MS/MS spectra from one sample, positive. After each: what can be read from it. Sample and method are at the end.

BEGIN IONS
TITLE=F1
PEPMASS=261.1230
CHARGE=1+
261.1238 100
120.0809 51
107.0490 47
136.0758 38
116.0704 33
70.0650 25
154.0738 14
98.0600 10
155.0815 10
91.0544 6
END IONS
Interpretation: cyclo(tyrosyl-prolyl), O=C1NC(Cc2ccc(O)cc2)C(=O)N2CCCC12 or a close isomer (C14H16N2O3, [M+H]+). Confidence 0.98. Retention time: 63 s.
Assigned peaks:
- 70.0650 = C4H8N+ (loss of C10H9NO3)
- 91.0544 = C7H7+ (loss of C7H10N2O3)
- 98.0600 = C5H8NO+ (loss of C9H9NO2)
- 107.0490 = C7H7O+ (loss of C7H10N2O2)
- 116.0704 = C5H10NO2+ (loss of C9H7NO)
- 136.0758 = C8H10NO+ (loss of C6H7NO2)
- 154.0738 = C7H10N2O2+•
- 155.0815 = C7H11N2O2+ (loss of C7H6O)
- 261.1238 = precursor
Candidates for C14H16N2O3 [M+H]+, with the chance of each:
- cyclo(tyrosyl-prolyl), O=C1NC(Cc2ccc(O)cc2)C(=O)N2CCCC12, p=0.98
- not listed, p=0.02

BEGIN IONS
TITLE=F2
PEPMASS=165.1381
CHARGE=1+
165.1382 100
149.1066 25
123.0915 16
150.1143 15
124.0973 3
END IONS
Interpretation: Ion C10H17N2+, likely [M+H]+ of C10H16N2; structure open. Confidence 0.93. Retention time: 68 s.
Assigned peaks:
- 123.0915 = C7H11N2+ (loss of C3H6)
- 149.1066 = C9H13N2+ (loss of CH4)
- 150.1143 = C9H14N2+•
- 165.1382 = precursor
Candidates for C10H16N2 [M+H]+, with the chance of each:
- CC(C)c1cnc2n1CCCC2, p=0.07
- 2,5-Diisopropyl-pyrazine, CC(C)c1cnc(C(C)C)cn1, p=0.04
- not listed, p=0.89

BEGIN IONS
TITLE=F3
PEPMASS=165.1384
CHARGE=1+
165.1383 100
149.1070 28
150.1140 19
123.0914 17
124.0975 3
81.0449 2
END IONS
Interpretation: Ion C10H17N2+, likely [M+H]+ of C10H16N2; structure open. Confidence 0.93. Retention time: 69 s.
Assigned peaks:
- 81.0449 = C4H5N2+ (loss of C6H12)
- 123.0914 = C7H11N2+ (loss of C3H6)
- 149.1070 = C9H13N2+ (loss of CH4)
- 150.1140 = C9H14N2+•
- 165.1383 = precursor
Candidates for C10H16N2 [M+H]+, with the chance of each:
- CC(C)c1cnc2n1CCCC2, p=0.07
- 2,5-Diisopropyl-pyrazine, CC(C)c1cnc(C(C)C)cn1, p=0.04
- not listed, p=0.89

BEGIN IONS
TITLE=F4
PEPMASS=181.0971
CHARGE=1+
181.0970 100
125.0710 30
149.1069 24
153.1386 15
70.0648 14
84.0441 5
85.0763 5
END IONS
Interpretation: The ion is C9H13N2O2+. Confidence 0.99. Retention time: 69 s.
Assigned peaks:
- 70.0648 = C4H8N+ (loss of C5H5NO2)
- 84.0441 = C4H6NO+ (loss of C5H7NO)
- 85.0763 = C4H9N2+ (loss of C5H4O2)
- 125.0710 = C6H9N2O+ (loss of C3H4O)
- 181.0970 = precursor

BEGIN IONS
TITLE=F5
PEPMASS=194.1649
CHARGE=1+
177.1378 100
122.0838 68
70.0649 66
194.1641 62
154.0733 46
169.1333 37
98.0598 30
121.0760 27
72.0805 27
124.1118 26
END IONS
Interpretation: Ion C11H20N3+, likely [M+H]+ of C11H19N3; structure open. Confidence 0.94. Retention time: 72 s.
Assigned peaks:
- 70.0649 = C4H8N+ (loss of C7H12N2)
- 72.0805 = C4H10N+ (loss of C7H10N2)
- 121.0760 = C7H9N2+ (loss of C4H11N)
- 122.0838 = C7H10N2+•
- 124.1118 = C8H14N+ (loss of C3H6N2)
- 177.1378 = C11H17N2+ (loss of NH3)
- 194.1641 = precursor

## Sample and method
Species: Burkholderia
Mass spectrometer: impact
Extract: solid-phase extraction
Time: 48 h
Medium: LB
Strain: Burkholderia cenocepacia K56-2
Project: Burkholderia trimethoprim LB
Keywords: Burkholderia, Trimethoprim
MassIVE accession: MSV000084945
